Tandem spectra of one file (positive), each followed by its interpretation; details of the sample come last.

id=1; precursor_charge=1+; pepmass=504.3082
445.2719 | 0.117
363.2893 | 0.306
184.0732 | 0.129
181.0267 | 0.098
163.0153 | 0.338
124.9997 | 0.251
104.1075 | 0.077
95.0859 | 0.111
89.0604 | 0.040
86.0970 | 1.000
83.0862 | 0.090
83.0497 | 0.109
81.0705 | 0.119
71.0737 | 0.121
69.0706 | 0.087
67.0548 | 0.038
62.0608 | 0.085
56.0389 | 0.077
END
The ion is C25H47NO7P+. Likely class: Glycerophospholipids. Retention time: 3.8 min.
Peak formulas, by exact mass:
- m/z 62.0608 C2H8NO+
- m/z 69.0706 C5H9+
- m/z 81.0705 C6H9+
- m/z 83.0497 C5H7O+
- m/z 83.0862 C6H11+
- m/z 86.0970 C5H12N+
- m/z 95.0859 C7H11+
- m/z 104.1075 C5H14NO+
- m/z 124.9997 C2H6O4P+
- m/z 163.0153 C5H8O4P+
- m/z 181.0267 C5H10O5P+
- m/z 184.0732 C5H15NO4P+
- m/z 363.2893 C23H39O3+ (loss of C2H8NO4P)
- m/z 445.2719 C23H42O6P+ (loss of C2H5NO)

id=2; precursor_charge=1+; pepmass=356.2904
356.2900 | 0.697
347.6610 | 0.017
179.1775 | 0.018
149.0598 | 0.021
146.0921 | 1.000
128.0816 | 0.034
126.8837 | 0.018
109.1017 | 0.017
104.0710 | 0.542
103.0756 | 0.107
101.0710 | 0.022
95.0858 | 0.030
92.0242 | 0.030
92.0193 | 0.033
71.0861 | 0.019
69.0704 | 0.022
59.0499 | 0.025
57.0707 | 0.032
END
C19H38N3O3+; most likely C19H37N3O3 as [M+H]+. No structure assigned. Retention time: 4.0 min.
Peak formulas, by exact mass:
- m/z 103.0756 C5H11O2+
- m/z 104.0710 C4H10NO2+
- m/z 146.0921 C5H12N3O2+
- m/z 356.2900 C19H38N3O3+ (precursor)
Structure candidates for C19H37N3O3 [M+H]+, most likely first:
- 0.15 CCCCCCCCCCCCCC(=O)NC(=N)N(C)CC(=O)OC (in silico)
- 0.85 other

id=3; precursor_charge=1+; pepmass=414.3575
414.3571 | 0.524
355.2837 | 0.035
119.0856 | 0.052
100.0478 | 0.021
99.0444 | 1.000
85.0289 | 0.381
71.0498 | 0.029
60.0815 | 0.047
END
The ion is C24H48NO4+. Retention time: 4.1 min.
Peak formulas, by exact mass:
- m/z 60.0815 C3H10N+
- m/z 85.0289 C4H5O2+
- m/z 99.0444 C5H7O2+
- m/z 119.0856 C9H11+
- m/z 414.3571 C24H48NO4+ (precursor)

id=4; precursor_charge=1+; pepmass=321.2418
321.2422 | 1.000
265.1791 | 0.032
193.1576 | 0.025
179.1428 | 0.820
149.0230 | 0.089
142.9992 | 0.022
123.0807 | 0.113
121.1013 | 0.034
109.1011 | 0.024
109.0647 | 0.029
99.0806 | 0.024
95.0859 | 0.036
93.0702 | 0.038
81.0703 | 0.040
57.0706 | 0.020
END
The ion is C20H33O3+. Retention time: 4.3 min.
Peak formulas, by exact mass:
- m/z 81.0703 C6H9+
- m/z 93.0702 C7H9+
- m/z 95.0859 C7H11+
- m/z 121.1013 C9H13+
- m/z 123.0807 C8H11O+ (loss of C12H22O2)
- m/z 179.1428 C12H19O+ (loss of C8H14O2)
- m/z 321.2422 C20H33O3+ (precursor)

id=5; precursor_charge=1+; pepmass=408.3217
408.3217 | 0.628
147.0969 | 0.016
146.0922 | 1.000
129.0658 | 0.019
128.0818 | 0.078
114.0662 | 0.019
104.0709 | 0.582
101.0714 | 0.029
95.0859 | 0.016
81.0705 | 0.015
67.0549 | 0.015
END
C23H42N3O3+; most likely C23H41N3O3 as [M+H]+. No structure assigned. Retention time: 4.4 min.
Peak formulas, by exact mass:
- m/z 104.0709 C4H10NO2+
- m/z 128.0818 C5H10N3O+
- m/z 146.0922 C5H12N3O2+
- m/z 408.3217 C23H42N3O3+ (precursor)
Structure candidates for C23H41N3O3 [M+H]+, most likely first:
- 0.20 CCCCCC=CCC=CCCCCCCCC(=O)NC(=N)N(C)CC(=O)OC (in silico)
- 0.80 other

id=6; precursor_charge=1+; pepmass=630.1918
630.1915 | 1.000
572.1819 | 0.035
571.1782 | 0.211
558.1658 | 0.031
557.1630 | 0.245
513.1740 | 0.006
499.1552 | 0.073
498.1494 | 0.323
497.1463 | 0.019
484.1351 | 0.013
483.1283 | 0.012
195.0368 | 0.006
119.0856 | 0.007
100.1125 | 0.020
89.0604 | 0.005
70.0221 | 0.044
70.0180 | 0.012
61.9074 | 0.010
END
Not annotated. Retention time: 4.6 min.

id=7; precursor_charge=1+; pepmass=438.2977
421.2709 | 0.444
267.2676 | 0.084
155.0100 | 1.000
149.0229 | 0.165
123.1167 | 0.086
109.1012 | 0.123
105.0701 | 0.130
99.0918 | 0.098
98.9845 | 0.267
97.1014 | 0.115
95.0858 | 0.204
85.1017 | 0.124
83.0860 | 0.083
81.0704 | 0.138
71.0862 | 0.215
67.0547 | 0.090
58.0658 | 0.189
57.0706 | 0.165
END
The ion is C21H45NO6P+. Retention time: 4.8 min.
Peak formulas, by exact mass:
- m/z 57.0706 C4H9+
- m/z 67.0547 C5H7+
- m/z 71.0862 C5H11+
- m/z 81.0704 C6H9+
- m/z 83.0860 C6H11+
- m/z 85.1017 C6H13+
- m/z 95.0858 C7H11+
- m/z 97.1014 C7H13+
- m/z 98.9845 H4O4P+
- m/z 105.0701 C8H9+
- m/z 109.1012 C8H13+
- m/z 123.1167 C9H15+
- m/z 149.0229 C8H5O3+
- m/z 155.0100 C3H8O5P+
- m/z 421.2709 C21H42O6P+ (loss of NH3)
Structure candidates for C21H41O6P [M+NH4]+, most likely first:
- 0.45 CPA(18:0/0:0), CCCCCCCCCCCCCCCCCC(=O)OCC1COP(=O)(O)O1
- 0.03 CCCCCCCC=CCCCCCCCCC1OCC(COP(=O)(O)O)O1
- 0.52 other

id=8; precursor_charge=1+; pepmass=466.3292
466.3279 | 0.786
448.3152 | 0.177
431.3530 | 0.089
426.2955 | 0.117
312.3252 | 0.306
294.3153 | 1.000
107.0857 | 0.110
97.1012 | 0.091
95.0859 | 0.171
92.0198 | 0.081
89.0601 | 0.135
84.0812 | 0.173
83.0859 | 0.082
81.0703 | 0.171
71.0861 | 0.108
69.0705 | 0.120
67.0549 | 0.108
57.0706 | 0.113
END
C23H49NO6P+; most likely C23H48NO6P as [M+H]+. No structure assigned. Retention time: 5.8 min.
Peak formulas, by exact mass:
- m/z 57.0706 C4H9+
- m/z 67.0549 C5H7+
- m/z 69.0705 C5H9+
- m/z 71.0861 C5H11+
- m/z 81.0703 C6H9+
- m/z 83.0859 C6H11+
- m/z 84.0812 C5H10N+
- m/z 95.0859 C7H11+
- m/z 97.1012 C7H13+
- m/z 107.0857 C8H11+
- m/z 294.3153 C20H40N+ (loss of C3H9O6P)
- m/z 466.3279 C23H49NO6P+ (precursor)

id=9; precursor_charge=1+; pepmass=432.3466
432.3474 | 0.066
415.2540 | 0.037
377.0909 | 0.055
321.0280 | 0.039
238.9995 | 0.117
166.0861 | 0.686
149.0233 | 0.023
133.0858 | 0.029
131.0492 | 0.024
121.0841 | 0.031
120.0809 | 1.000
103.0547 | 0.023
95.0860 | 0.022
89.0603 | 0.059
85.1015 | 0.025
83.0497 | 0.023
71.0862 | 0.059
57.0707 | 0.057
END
[M+H]+ of C27H45NO3; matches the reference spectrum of CCCCCCCCCCCCCCCCCC(=O)NC(Cc1ccccc1)C(=O)O. Branching and double-bond position are not determined by this spectrum. Retention time: 7.0 min.
Peak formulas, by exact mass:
- m/z 71.0862 C5H11+
- m/z 85.1015 C6H13+
- m/z 95.0860 C7H11+
- m/z 103.0547 C8H7+
- m/z 120.0809 C8H10N+
- m/z 131.0492 C9H7O+
- m/z 166.0861 C9H12NO2+
- m/z 432.3474 C27H46NO3+ (precursor)

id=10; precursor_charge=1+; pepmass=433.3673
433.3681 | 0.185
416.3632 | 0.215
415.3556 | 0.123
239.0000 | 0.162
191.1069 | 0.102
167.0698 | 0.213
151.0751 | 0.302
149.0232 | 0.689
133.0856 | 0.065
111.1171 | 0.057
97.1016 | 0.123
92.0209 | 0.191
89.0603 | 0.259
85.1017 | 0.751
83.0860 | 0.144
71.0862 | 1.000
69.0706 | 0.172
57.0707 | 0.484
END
The ion is C28H49O3+. Retention time: 9.4 min.
Peak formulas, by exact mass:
- m/z 57.0707 C4H9+
- m/z 69.0706 C5H9+
- m/z 71.0862 C5H11+
- m/z 83.0860 C6H11+
- m/z 85.1017 C6H13+
- m/z 97.1016 C7H13+
- m/z 111.1171 C8H15+
- m/z 151.0751 C9H11O2+
- m/z 167.0698 C9H11O3+
- m/z 191.1069 C12H15O2+
- m/z 433.3681 C28H49O3+ (precursor)
Structure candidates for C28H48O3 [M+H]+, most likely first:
- 0.11 beta-Tocopheryl quinone, CC1=CC(=O)C(C)=C(CCC(C)(O)CCCC(C)CCCC(C)CCCC(C)C)C1=O
- 0.11 CC1=C(C)C2(O)OC(C)(CCCC(C)CCCC(C)CCCC(C)C)CCC2=CC1=O
- 0.06 gamma-tocopherylquinone, CC1=C(C)C(=O)C(CCC(C)(O)CCCC(C)CCCC(C)CCCC(C)C)=CC1=O
- 0.72 other

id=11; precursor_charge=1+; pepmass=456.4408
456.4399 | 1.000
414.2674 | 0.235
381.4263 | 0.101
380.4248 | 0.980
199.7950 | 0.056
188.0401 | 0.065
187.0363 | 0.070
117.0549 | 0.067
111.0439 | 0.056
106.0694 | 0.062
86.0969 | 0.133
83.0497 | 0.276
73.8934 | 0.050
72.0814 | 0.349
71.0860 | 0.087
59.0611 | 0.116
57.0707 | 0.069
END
The ion is C28H58NO3+. Retention time: 10.6 min.
Peak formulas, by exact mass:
- m/z 57.0707 C4H9+
- m/z 71.0860 C5H11+
- m/z 72.0814 C4H10N+
- m/z 83.0497 C5H7O+
- m/z 86.0969 C5H12N+
- m/z 111.0439 C6H7O2+
- m/z 117.0549 C5H9O3+
- m/z 380.4248 C26H54N+ (loss of C2H4O3)
- m/z 456.4399 C28H58NO3+ (precursor)

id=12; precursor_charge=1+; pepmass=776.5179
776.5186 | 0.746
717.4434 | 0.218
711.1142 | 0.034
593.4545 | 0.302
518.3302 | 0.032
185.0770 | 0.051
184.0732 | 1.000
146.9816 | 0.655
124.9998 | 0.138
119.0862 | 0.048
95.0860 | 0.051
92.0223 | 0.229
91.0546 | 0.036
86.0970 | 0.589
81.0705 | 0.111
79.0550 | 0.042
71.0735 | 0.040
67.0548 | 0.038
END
The ion is C42H76NNaO8P+. Retention time: 11.0 min.
Peak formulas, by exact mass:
- m/z 79.0550 C6H7+
- m/z 81.0705 C6H9+
- m/z 86.0970 C5H12N+
- m/z 95.0860 C7H11+
- m/z 119.0862 C9H11+
- m/z 146.9816 C2H5NaO4P+
- m/z 776.5186 C42H76NNaO8P+ (precursor)

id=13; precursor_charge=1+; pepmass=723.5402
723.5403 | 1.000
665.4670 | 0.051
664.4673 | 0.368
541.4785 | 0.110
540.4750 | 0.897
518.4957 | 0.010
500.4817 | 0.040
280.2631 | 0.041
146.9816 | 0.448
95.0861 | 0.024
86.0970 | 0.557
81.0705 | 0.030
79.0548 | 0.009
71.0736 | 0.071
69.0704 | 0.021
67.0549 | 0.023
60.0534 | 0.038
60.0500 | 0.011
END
The ion is C39H77N2NaO6P+. Likely class: Sphingolipids. Retention time: 11.1 min.
Peak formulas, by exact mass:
- m/z 86.0970 C5H12N+
- m/z 146.9816 C2H5NaO4P+
- m/z 500.4817 C32H63NNaO+
- m/z 540.4750 C34H63NNaO2+ (loss of C5H14NO4P)
- m/z 664.4673 C36H68NNaO6P+ (loss of C3H9N)
- m/z 723.5403 C39H77N2NaO6P+ (precursor)

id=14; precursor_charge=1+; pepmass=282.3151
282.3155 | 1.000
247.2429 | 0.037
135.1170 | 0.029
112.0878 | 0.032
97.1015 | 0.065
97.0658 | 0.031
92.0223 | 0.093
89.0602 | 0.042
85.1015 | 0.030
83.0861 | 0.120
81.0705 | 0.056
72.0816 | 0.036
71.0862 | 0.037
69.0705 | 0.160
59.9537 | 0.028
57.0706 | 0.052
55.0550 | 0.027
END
The ion is C19H40N+. Retention time: 11.2 min.
Peak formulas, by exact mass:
- m/z 55.0550 C4H7+
- m/z 57.0706 C4H9+
- m/z 69.0705 C5H9+
- m/z 71.0862 C5H11+
- m/z 72.0816 C4H10N+
- m/z 81.0705 C6H9+
- m/z 83.0861 C6H11+ (loss of C13H29N)
- m/z 85.1015 C6H13+ (loss of C13H27N)
- m/z 97.1015 C7H13+ (loss of C12H27N)
- m/z 282.3155 C19H40N+ (precursor)

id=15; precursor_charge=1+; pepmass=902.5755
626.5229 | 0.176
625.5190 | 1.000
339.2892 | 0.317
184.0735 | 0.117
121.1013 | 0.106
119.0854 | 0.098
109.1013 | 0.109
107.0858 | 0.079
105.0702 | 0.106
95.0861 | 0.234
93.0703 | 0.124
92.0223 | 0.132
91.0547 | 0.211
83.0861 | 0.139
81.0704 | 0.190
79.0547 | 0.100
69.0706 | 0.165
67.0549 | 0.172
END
C47H85NO13P+; most likely C47H81O13P as [M+NH4]+. No structure assigned. Retention time: 11.6 min.
Peak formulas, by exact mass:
- m/z 67.0549 C5H7+
- m/z 69.0706 C5H9+
- m/z 79.0547 C6H7+
- m/z 81.0704 C6H9+
- m/z 83.0861 C6H11+
- m/z 91.0547 C7H7+
- m/z 93.0703 C7H9+
- m/z 95.0861 C7H11+
- m/z 105.0702 C8H9+
- m/z 107.0858 C8H11+
- m/z 109.1013 C8H13+
- m/z 119.0854 C9H11+
- m/z 121.1013 C9H13+
- m/z 184.0735 C5H15NO4P+
- m/z 339.2892 C21H39O3+

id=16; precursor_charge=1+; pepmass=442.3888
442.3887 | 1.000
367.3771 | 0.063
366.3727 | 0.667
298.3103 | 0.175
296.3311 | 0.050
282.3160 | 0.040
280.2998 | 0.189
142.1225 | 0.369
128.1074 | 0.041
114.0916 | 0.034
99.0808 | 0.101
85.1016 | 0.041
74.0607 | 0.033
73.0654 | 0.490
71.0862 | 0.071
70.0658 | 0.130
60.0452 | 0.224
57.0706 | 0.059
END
The ion is C26H52NO4+. Retention time: 12.0 min.
Peak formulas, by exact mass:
- m/z 57.0706 C4H9+
- m/z 60.0452 C2H6NO+
- m/z 70.0658 C4H8N+
- m/z 71.0862 C5H11+
- m/z 73.0654 C4H9O+
- m/z 74.0607 C3H8NO+
- m/z 85.1016 C6H13+
- m/z 99.0808 C6H11O+
- m/z 114.0916 C6H12NO+
- m/z 128.1074 C7H14NO+
- m/z 142.1225 C8H16NO+
- m/z 280.2998 C19H38N+ (loss of C7H14O4)
- m/z 282.3160 C19H40N+ (loss of C7H12O4)
- m/z 296.3311 C20H42N+ (loss of C6H10O4)
- m/z 298.3103 C19H40NO+ (loss of C7H12O3)
- m/z 366.3727 C24H48NO+ (loss of C2H4O3)
- m/z 442.3887 C26H52NO4+ (precursor)

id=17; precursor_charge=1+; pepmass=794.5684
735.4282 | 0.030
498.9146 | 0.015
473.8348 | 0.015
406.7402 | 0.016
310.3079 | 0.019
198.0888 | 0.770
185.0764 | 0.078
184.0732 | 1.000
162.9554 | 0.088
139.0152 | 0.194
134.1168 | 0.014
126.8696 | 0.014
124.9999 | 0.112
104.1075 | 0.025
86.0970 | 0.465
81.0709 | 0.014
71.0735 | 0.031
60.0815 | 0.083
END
The ion is C45H81NO8P+. Retention time: 12.0 min.
Peak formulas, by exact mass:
- m/z 60.0815 C3H10N+
- m/z 86.0970 C5H12N+
- m/z 124.9999 C2H6O4P+
- m/z 139.0152 C3H8O4P+
- m/z 184.0732 C5H15NO4P+
- m/z 198.0888 C6H17NO4P+

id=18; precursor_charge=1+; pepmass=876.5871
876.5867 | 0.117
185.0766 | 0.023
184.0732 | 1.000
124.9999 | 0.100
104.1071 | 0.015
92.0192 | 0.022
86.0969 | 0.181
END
No annotation. Retention time: 13.5 min.

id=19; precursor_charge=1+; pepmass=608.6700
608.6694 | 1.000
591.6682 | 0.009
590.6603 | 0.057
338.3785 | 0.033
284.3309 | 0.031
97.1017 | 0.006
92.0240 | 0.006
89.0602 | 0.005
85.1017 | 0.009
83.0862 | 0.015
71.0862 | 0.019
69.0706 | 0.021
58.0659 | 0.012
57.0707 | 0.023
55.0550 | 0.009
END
The ion is C41H86NO+. Retention time: 14.3 min.
Peak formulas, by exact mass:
- m/z 55.0550 C4H7+
- m/z 57.0707 C4H9+
- m/z 58.0659 C3H8N+
- m/z 69.0706 C5H9+
- m/z 71.0862 C5H11+
- m/z 83.0862 C6H11+
- m/z 85.1017 C6H13+
- m/z 97.1017 C7H13+
- m/z 338.3785 C23H48N+
- m/z 590.6603 C41H84N+ (loss of H2O)
- m/z 608.6694 C41H86NO+ (precursor)

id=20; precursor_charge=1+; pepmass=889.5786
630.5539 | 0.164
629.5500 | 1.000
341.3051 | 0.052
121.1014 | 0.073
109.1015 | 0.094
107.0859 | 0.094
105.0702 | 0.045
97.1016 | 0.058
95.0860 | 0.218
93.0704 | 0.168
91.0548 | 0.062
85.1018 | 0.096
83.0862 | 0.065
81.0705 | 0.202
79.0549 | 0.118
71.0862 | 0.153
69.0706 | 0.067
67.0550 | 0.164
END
C47H86O13P+; most likely C47H85O13P as [M+H]+. No structure assigned. Retention time: 14.3 min.
Peak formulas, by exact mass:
- m/z 67.0550 C5H7+
- m/z 69.0706 C5H9+
- m/z 71.0862 C5H11+
- m/z 79.0549 C6H7+
- m/z 81.0705 C6H9+
- m/z 83.0862 C6H11+
- m/z 85.1018 C6H13+
- m/z 91.0548 C7H7+
- m/z 93.0704 C7H9+
- m/z 95.0860 C7H11+
- m/z 97.1016 C7H13+
- m/z 105.0702 C8H9+
- m/z 107.0859 C8H11+
- m/z 109.1015 C8H13+
- m/z 121.1014 C9H13+
- m/z 341.3051 C21H41O3+
- m/z 629.5500 C41H73O4+

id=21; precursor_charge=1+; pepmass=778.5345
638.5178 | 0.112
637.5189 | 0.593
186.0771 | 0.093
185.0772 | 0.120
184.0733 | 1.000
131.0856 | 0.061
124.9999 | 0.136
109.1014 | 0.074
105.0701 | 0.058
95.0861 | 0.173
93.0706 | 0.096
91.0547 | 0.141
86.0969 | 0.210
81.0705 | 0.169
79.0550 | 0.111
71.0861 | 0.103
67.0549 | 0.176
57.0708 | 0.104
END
Tentative composition C44H77NO8P+. Retention time: 14.4 min.
Peak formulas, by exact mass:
- m/z 57.0708 C4H9+
- m/z 67.0549 C5H7+
- m/z 71.0861 C5H11+
- m/z 79.0550 C6H7+
- m/z 81.0705 C6H9+
- m/z 86.0969 C5H12N+
- m/z 91.0547 C7H7+
- m/z 93.0706 C7H9+
- m/z 95.0861 C7H11+
- m/z 105.0701 C8H9+
- m/z 109.1014 C8H13+
- m/z 124.9999 C2H6O4P+
- m/z 131.0856 C10H11+
- m/z 184.0733 C5H15NO4P+
- m/z 638.5178 C41H68NO4+ (loss of C3H9O4P)

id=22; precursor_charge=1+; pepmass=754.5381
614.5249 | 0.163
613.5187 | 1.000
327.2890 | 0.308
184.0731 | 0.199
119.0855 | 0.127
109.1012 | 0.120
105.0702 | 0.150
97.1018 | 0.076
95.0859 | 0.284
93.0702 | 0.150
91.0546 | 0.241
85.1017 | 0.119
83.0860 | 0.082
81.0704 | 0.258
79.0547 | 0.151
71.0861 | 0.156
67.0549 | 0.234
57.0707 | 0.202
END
The ion is C42H77NO8P+. Likely class: Glycerophospholipids. Retention time: 14.6 min.
Peak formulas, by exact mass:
- m/z 57.0707 C4H9+
- m/z 67.0549 C5H7+
- m/z 71.0861 C5H11+
- m/z 79.0547 C6H7+
- m/z 81.0704 C6H9+
- m/z 83.0860 C6H11+
- m/z 85.1017 C6H13+
- m/z 91.0546 C7H7+
- m/z 93.0702 C7H9+
- m/z 95.0859 C7H11+
- m/z 97.1018 C7H13+
- m/z 105.0702 C8H9+
- m/z 109.1012 C8H13+
- m/z 119.0855 C9H11+
- m/z 184.0731 C5H15NO4P+
- m/z 613.5187 C40H69O4+ (loss of C2H8NO4P)

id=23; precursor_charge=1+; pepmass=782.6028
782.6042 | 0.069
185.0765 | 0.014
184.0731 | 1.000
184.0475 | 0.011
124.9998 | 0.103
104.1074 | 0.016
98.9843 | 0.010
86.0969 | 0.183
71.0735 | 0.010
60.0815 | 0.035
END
Tentative composition C45H85NO7P+. Retention time: 14.9 min.
Peak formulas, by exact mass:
- m/z 86.0969 C5H12N+
- m/z 124.9998 C2H6O4P+
- m/z 184.0731 C5H15NO4P+
- m/z 782.6042 C45H85NO7P+ (precursor)

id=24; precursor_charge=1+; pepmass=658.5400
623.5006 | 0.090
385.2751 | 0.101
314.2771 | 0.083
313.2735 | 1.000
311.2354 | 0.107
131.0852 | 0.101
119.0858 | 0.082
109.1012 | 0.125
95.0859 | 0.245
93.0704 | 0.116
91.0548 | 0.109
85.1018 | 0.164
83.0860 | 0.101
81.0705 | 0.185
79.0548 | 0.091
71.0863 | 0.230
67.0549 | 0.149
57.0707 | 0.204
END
C41H72NO5+; most likely C41H68O5 as [M+NH4]+. No structure assigned. Retention time: 15.1 min.
Peak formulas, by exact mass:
- m/z 57.0707 C4H9+
- m/z 67.0549 C5H7+
- m/z 71.0863 C5H11+
- m/z 79.0548 C6H7+
- m/z 81.0705 C6H9+
- m/z 83.0860 C6H11+
- m/z 85.1018 C6H13+
- m/z 91.0548 C7H7+
- m/z 93.0704 C7H9+
- m/z 95.0859 C7H11+
- m/z 109.1012 C8H13+
- m/z 119.0858 C9H11+
- m/z 131.0852 C10H11+
- m/z 313.2735 C19H37O3+
- m/z 385.2751 C25H37O3+

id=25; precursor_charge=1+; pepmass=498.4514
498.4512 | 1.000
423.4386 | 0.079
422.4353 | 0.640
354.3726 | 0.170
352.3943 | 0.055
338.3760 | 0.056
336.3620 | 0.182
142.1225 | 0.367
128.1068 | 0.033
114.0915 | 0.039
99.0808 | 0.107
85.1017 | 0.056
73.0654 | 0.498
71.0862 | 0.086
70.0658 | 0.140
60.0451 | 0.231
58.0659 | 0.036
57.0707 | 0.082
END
The ion is C30H60NO4+. Retention time: 15.3 min.
Peak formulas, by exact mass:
- m/z 57.0707 C4H9+
- m/z 58.0659 C3H8N+
- m/z 60.0451 C2H6NO+
- m/z 70.0658 C4H8N+
- m/z 71.0862 C5H11+
- m/z 73.0654 C4H9O+
- m/z 85.1017 C6H13+
- m/z 99.0808 C6H11O+
- m/z 114.0915 C6H12NO+
- m/z 128.1068 C7H14NO+
- m/z 142.1225 C8H16NO+
- m/z 352.3943 C24H50N+ (loss of C6H10O4)
- m/z 422.4353 C28H56NO+ (loss of C2H4O3)
- m/z 498.4512 C30H60NO4+ (precursor)

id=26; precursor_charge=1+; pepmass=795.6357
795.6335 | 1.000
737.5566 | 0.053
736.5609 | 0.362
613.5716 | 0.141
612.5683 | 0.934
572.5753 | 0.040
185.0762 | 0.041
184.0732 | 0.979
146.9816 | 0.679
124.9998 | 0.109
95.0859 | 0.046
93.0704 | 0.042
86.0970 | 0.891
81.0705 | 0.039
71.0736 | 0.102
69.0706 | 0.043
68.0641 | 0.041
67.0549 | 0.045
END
The ion is C44H89N2NaO6P+. Retention time: 15.6 min.
Peak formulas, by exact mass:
- m/z 67.0549 C5H7+
- m/z 69.0706 C5H9+
- m/z 86.0970 C5H12N+
- m/z 93.0704 C7H9+
- m/z 95.0859 C7H11+
- m/z 146.9816 C2H5NaO4P+
- m/z 572.5753 C37H75NNaO+
- m/z 736.5609 C41H80NNaO6P+ (loss of C3H9N)
- m/z 737.5566 C40H79N2NaO6P+ (loss of C4H10)
- m/z 795.6335 C44H89N2NaO6P+ (precursor)

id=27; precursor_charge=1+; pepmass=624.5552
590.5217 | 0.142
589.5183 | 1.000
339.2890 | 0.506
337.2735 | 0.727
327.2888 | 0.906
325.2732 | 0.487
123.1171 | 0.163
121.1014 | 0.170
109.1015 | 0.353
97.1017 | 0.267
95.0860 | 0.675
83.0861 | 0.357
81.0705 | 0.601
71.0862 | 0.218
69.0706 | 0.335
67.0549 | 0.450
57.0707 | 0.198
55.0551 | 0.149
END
Level 3: DG 35:2 | C38H70O5 | [M+NH4]+. Only the total of carbons and double bonds is known. Retention time: 15.7 min.
Peak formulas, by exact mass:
- m/z 55.0551 C4H7+
- m/z 57.0707 C4H9+
- m/z 67.0549 C5H7+
- m/z 69.0706 C5H9+
- m/z 71.0862 C5H11+
- m/z 81.0705 C6H9+
- m/z 83.0861 C6H11+
- m/z 95.0860 C7H11+
- m/z 97.1017 C7H13+
- m/z 109.1015 C8H13+
- m/z 121.1014 C9H13+
- m/z 123.1171 C9H15+
- m/z 337.2735 C21H37O3+
- m/z 339.2890 C21H39O3+

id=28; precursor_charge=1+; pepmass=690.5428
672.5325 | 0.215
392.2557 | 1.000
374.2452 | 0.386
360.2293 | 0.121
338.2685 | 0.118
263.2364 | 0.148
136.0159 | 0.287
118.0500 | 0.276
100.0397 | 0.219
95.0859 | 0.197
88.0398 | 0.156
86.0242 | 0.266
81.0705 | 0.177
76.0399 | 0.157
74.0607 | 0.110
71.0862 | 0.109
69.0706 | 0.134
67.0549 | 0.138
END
Ion C38H77NO7P+; neutral C38H76NO7P, RDBE 2; structure open. Retention time: 15.8 min.
Peak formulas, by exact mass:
- m/z 67.0549 C5H7+
- m/z 69.0706 C5H9+
- m/z 71.0862 C5H11+
- m/z 74.0607 C3H8NO+
- m/z 76.0399 C2H6NO2+
- m/z 81.0705 C6H9+
- m/z 86.0242 C3H4NO2+
- m/z 88.0398 C3H6NO2+
- m/z 95.0859 C7H11+
- m/z 100.0397 C4H6NO2+
- m/z 118.0500 C4H8NO3+
- m/z 136.0159 C3H7NO3P+
- m/z 360.2293 C22H32O4+•
- m/z 374.2452 C19H37NO4P+
- m/z 392.2557 C19H39NO5P+
- m/z 672.5325 C38H75NO6P+ (loss of H2O)

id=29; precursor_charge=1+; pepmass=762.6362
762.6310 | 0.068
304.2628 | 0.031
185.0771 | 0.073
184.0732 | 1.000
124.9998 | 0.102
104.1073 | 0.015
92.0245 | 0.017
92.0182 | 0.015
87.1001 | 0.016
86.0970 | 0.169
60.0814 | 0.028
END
Lipid: PC O-35:0 (C43H88NO7P, [M+H]+). Only the total of carbons and double bonds is known. Retention time: 15.9 min.
Peak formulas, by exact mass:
- m/z 86.0970 C5H12N+
- m/z 124.9998 C2H6O4P+
- m/z 184.0732 C5H15NO4P+
- m/z 762.6310 C43H89NO7P+ (precursor)

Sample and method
Organism: Homo sapiens
Mass spectrometer: Q-Exactive MS
Study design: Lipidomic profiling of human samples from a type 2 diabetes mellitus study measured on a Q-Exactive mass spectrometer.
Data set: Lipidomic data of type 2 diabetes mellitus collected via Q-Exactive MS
